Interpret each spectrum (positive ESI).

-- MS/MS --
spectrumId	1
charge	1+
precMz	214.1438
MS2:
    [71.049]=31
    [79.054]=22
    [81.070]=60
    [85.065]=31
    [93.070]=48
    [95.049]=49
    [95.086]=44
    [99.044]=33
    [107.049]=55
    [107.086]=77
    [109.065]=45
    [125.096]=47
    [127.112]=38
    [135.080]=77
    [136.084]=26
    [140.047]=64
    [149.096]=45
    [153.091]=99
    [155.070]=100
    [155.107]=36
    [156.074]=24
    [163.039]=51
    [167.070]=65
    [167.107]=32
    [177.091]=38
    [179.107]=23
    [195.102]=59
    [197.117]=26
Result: C11H20NO3+; most likely C11H16O3 as [M+NH4]+. No structure assigned. Estimated probability 0.98. RT 1.7 min.
Fragment ions: 71.049 = C4H7O+; 79.054 = C6H7+; 81.070 = C6H9+; 85.065 = C5H9O+; 93.070 = C7H9+; 95.049 = C6H7O+; 95.086 = C7H11+; 99.044 = C5H7O2+; 107.049 = C7H7O+; 107.086 = C8H11+; 109.065 = C7H9O+; 127.112 = C8H15O+ (C3H5NO2 lost); 140.047 = C7H8O3+•; 149.096 = C10H13O+ (CH7NO2 lost); 153.091 = C9H13O2+ (C2H7NO lost); 155.070 = C8H11O3+ (C3H9N lost); 155.107 = C9H15O2+ (C2H5NO lost); 167.107 = C10H15O2+ (CH5NO lost); 179.107 = C11H15O2+ (H2O + NH3 lost); 197.117 = C11H17O3+ (NH3 lost)

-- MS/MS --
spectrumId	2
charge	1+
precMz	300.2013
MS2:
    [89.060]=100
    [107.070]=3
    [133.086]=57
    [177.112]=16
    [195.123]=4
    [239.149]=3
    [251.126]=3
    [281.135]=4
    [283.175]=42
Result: C12H26O7, seen as [M+NH4]+; assigned to Hexaethylene glycol, OCCOCCOCCOCCOCCOCCO. Likely class: Organooxygen compounds. Estimated probability 0.94. RT 1.6 min.
Possible structures for C12H26O7 [M+NH4]+ (probability): 0.94 Hexaethylene glycol, OCCOCCOCCOCCOCCOCCO; 0.06 none of these
Fragment ions: 89.060 = C4H9O2+; 283.175 = C12H27O7+ (NH3 lost)

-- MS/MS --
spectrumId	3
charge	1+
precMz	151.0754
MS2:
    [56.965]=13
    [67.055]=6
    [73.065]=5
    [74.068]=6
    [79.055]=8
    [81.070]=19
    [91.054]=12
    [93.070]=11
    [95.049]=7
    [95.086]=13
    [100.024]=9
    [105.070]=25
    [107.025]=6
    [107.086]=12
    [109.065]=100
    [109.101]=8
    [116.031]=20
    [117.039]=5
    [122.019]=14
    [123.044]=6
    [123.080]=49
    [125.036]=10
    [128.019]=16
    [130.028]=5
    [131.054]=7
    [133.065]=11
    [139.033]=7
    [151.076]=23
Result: Ion formula C9H11O2+; adduct and structure open. Estimated probability 0.99. RT 1.7 min.
Fragment ions: 67.055 = C5H7+ (C4H4O2 lost); 79.055 = C6H7+ (C3H4O2 lost); 81.070 = C6H9+ (C3H2O2 lost); 91.054 = C7H7+ (C2H4O2 lost); 93.070 = C7H9+ (C2H2O2 lost); 95.049 = C6H7O+ (C3H4O lost); 95.086 = C7H11+ (C2O2 lost); 105.070 = C8H9+ (CH2O2 lost); 107.086 = C8H11+ (CO2 lost); 109.065 = C7H9O+ (C2H2O lost); 123.044 = C7H7O2+ (C2H4 lost); 133.065 = C9H9O+ (H2O lost); 151.076 = C9H11O2+ (precursor)

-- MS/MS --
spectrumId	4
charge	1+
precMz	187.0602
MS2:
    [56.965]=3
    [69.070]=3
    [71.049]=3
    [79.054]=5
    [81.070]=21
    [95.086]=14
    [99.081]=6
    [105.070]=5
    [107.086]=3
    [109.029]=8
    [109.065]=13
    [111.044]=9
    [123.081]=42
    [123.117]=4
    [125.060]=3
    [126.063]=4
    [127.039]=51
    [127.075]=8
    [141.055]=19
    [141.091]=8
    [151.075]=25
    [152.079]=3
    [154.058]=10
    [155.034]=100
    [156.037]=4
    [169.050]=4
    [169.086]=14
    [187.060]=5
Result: C8H11O5+; most likely C8H10O5 as [M+H]+. No structure assigned. Estimated probability 0.82. RT 1.6 min.
Possible structures for C8H10O5 [M+H]+ (probability): 0.18 methyl 2-(3-methoxy-5-oxo-2H-furan-2-yl)acetate, COC(=O)CC1OC(=O)C=C1OC; 0.82 none of these
Fragment ions: 79.054 = C6H7+; 81.070 = C6H9+; 99.081 = C6H11O+ (C2O4 lost); 109.029 = C6H5O2+ (C2H6O3 lost); 109.065 = C7H9O+ (CH2O4 lost); 111.044 = C6H7O2+ (C2H4O3 lost); 127.039 = C6H7O3+ (C2H4O2 lost); 141.055 = C7H9O3+ (CH2O2 lost); 155.034 = C7H7O4+ (CH4O lost); 187.060 = C8H11O5+ (precursor)

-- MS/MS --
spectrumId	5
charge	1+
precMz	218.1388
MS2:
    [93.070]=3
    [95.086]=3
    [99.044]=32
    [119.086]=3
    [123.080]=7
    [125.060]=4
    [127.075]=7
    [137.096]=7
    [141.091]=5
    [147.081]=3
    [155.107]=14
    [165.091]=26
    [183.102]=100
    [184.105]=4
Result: C10H20NO4+; most likely C10H16O4 as [M+NH4]+. No structure assigned. Estimated probability 0.99. RT 1.6 min.
Possible structures for C10H16O4 [M+NH4]+ (probability): 0.18 6,9-dioxo-decanoic acid, CC(=O)CCC(=O)CCCCC(=O)O; 0.82 none of these
Fragment ions: 99.044 = C5H7O2+; 127.075 = C7H11O2+ (C3H9NO2 lost); 137.096 = C9H13O+ (CH7NO3 lost); 141.091 = C8H13O2+ (C2H7NO2 lost); 155.107 = C9H15O2+ (CH5NO2 lost); 165.091 = C10H13O2+ (2 H2O + NH3 lost); 183.102 = C10H15O3+ (H2O + NH3 lost)

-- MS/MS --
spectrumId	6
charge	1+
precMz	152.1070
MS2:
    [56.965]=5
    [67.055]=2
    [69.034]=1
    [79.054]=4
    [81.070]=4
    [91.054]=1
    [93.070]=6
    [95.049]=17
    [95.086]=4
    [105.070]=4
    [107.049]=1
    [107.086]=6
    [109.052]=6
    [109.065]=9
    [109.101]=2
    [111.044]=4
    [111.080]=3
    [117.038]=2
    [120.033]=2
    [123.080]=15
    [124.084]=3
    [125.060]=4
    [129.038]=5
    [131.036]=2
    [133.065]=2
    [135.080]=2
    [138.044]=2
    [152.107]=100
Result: C9H14NO+; most likely C9H13NO as [M+H]+. No structure assigned. Estimated probability 0.95. RT 1.6 min.
Fragment ions: 67.055 = C5H7+ (C4H7NO lost); 69.034 = C4H5O+ (C5H9N lost); 79.054 = C6H7+ (C3H7NO lost); 81.070 = C6H9+ (C3H5NO lost); 91.054 = C7H7+ (C2H7NO lost); 93.070 = C7H9+ (C2H5NO lost); 95.049 = C6H7O+ (C3H7N lost); 95.086 = C7H11+ (C2H3NO lost); 105.070 = C8H9+ (CH5NO lost); 107.049 = C7H7O+ (C2H7N lost); 107.086 = C8H11+ (CH3NO lost); 109.052 = C6H7NO+•; 109.065 = C7H9O+ (C2H5N lost); 109.101 = C8H13+ (HNCO lost); 111.080 = C7H11O+ (C2H3N lost); 152.107 = C9H14NO+ (precursor)

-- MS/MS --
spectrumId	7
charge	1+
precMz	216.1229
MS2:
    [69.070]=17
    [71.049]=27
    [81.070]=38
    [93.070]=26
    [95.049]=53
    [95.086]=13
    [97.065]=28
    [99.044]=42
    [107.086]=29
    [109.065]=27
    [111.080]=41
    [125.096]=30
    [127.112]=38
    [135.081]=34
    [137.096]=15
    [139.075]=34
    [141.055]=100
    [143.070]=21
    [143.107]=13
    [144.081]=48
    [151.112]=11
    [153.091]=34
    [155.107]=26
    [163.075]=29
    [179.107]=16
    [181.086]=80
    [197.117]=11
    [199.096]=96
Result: Ion formula C10H18NO4+; adduct and structure open. Estimated probability 1.00. RT 1.6 min.
Fragment ions: 69.070 = C5H9+; 71.049 = C4H7O+; 81.070 = C6H9+; 93.070 = C7H9+; 95.049 = C6H7O+; 95.086 = C7H11+; 97.065 = C6H9O+; 99.044 = C5H7O2+; 107.086 = C8H11+; 109.065 = C7H9O+; 111.080 = C7H11O+; 127.112 = C8H15O+ (C2H3NO3 lost); 137.096 = C9H13O+ (CH5NO3 lost); 139.075 = C8H11O2+ (C2H7NO2 lost); 141.055 = C7H9O3+ (C3H9NO lost); 143.070 = C7H11O3+ (C3H7NO lost); 143.107 = C8H15O2+ (C2H3NO2 lost); 153.091 = C9H13O2+ (CH5NO2 lost); 155.107 = C9H15O2+ (CH3NO2 lost); 163.075 = C10H11O2+ (2 H2O + NH3 lost); 181.086 = C10H13O3+ (H2O + NH3 lost); 199.096 = C10H15O4+ (NH3 lost)

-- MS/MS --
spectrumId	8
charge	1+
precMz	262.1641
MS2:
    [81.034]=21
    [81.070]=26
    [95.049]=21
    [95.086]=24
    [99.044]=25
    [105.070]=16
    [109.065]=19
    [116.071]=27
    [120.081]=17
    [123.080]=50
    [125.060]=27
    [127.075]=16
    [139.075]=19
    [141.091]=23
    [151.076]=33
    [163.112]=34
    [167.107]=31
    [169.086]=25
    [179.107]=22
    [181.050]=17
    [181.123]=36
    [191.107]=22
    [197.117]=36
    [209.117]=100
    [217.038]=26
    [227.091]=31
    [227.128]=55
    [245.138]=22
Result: Ion formula C12H24NO5+; adduct and structure open. Estimated probability 1.00. RT 1.7 min.
Fragment ions: 81.034 = C5H5O+; 81.070 = C6H9+; 95.049 = C6H7O+; 95.086 = C7H11+; 99.044 = C5H7O2+; 105.070 = C8H9+; 109.065 = C7H9O+; 125.060 = C7H9O2+; 127.075 = C7H11O2+; 139.075 = C8H11O2+; 141.091 = C8H13O2+; 151.076 = C9H11O2+; 163.112 = C11H15O+ (CH9NO4 lost); 167.107 = C10H15O2+ (C2H9NO3 lost); 169.086 = C9H13O3+ (C3H11NO2 lost); 179.107 = C11H15O2+ (CH9NO3 lost); 181.123 = C11H17O2+ (CH7NO3 lost); 191.107 = C12H15O2+ (H9NO3 lost); 197.117 = C11H17O3+ (CH7NO2 lost); 209.117 = C12H17O3+ (2 H2O + NH3 lost); 227.128 = C12H19O4+ (H2O + NH3 lost); 245.138 = C12H21O5+ (NH3 lost)

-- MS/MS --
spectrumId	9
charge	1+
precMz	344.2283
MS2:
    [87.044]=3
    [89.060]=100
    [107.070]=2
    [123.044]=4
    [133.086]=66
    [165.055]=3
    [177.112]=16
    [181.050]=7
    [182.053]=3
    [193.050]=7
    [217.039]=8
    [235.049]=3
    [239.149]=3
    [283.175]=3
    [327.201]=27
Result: C14H30O8, seen as [M+NH4]+; assigned to heptaethylene glycol, OCCOCCOCCOCCOCCOCCOCCO. Likely class: Organooxygen compounds. Estimated probability 0.95. RT 1.8 min.
Possible structures for C14H30O8 [M+NH4]+ (probability): 0.95 heptaethylene glycol, OCCOCCOCCOCCOCCOCCOCCO; 0.05 none of these
Fragment ions: 89.060 = C4H9O2+; 177.112 = C8H17O4+; 327.201 = C14H31O8+ (NH3 lost)

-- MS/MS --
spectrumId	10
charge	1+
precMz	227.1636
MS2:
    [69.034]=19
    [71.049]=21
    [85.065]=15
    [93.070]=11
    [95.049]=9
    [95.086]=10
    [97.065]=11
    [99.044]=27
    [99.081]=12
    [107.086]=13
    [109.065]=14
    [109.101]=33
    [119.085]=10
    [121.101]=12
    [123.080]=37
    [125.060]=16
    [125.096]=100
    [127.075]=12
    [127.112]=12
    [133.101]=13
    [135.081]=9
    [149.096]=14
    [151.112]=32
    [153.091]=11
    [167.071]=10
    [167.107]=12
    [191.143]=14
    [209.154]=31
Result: Ion formula C13H23O3+; adduct and structure open. Estimated probability 1.00. RT 1.6 min.
Fragment ions: 69.034 = C4H5O+; 71.049 = C4H7O+; 85.065 = C5H9O+; 93.070 = C7H9+; 95.049 = C6H7O+; 95.086 = C7H11+; 97.065 = C6H9O+; 99.044 = C5H7O2+; 99.081 = C6H11O+; 107.086 = C8H11+; 109.065 = C7H9O+; 109.101 = C8H13+; 119.085 = C9H11+; 125.060 = C7H9O2+; 127.075 = C7H11O2+; 127.112 = C8H15O+; 149.096 = C10H13O+ (C3H10O2 lost); 151.112 = C10H15O+ (C3H8O2 lost); 153.091 = C9H13O2+ (C4H10O lost); 167.107 = C10H15O2+ (C3H8O lost); 191.143 = C13H19O+ (2 H2O lost); 209.154 = C13H21O2+ (H2O lost)

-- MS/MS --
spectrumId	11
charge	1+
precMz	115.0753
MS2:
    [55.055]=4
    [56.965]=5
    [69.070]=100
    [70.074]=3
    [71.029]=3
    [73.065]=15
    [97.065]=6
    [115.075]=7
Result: C6H11O2+; most likely C6H10O2 as [M+H]+. No structure assigned. Likely class: Lactones. Estimated probability 0.95. RT 1.7 min.
Fragment ions: 69.070 = C5H9+ (CH2O2 lost); 73.065 = C4H9O+ (C2H2O lost); 97.065 = C6H9O+ (H2O lost); 115.075 = C6H11O2+ (precursor)

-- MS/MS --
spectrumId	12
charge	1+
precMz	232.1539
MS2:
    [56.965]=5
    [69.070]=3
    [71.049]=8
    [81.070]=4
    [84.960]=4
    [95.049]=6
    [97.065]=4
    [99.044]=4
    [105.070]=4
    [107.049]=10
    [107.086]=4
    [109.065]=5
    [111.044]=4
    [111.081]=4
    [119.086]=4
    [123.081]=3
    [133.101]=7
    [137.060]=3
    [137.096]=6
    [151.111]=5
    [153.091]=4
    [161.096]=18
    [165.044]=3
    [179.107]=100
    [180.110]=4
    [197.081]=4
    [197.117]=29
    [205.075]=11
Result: C11H22NO4+; most likely C11H18O4 as [M+NH4]+. No structure assigned. Estimated probability 0.97. RT 1.6 min.
Fragment ions: 71.049 = C4H7O+; 81.070 = C6H9+; 95.049 = C6H7O+; 97.065 = C6H9O+; 99.044 = C5H7O2+; 107.049 = C7H7O+; 109.065 = C7H9O+; 137.096 = C9H13O+ (C2H9NO3 lost); 151.111 = C10H15O+ (CH7NO3 lost); 153.091 = C9H13O2+ (C2H9NO2 lost); 161.096 = C11H13O+ (H9NO3 lost); 179.107 = C11H15O2+ (2 H2O + NH3 lost); 197.117 = C11H17O3+ (H2O + NH3 lost)

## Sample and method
Sample origin: Homo sapiens
Instrument: Q Exactive
Extract: ethanol-water (9:1)
Method: C18 positive ESI, Q Exactive
Clinical group: healthy
Material: oral cavity
Data set: Amerindians UrbanizationGradient
MassIVE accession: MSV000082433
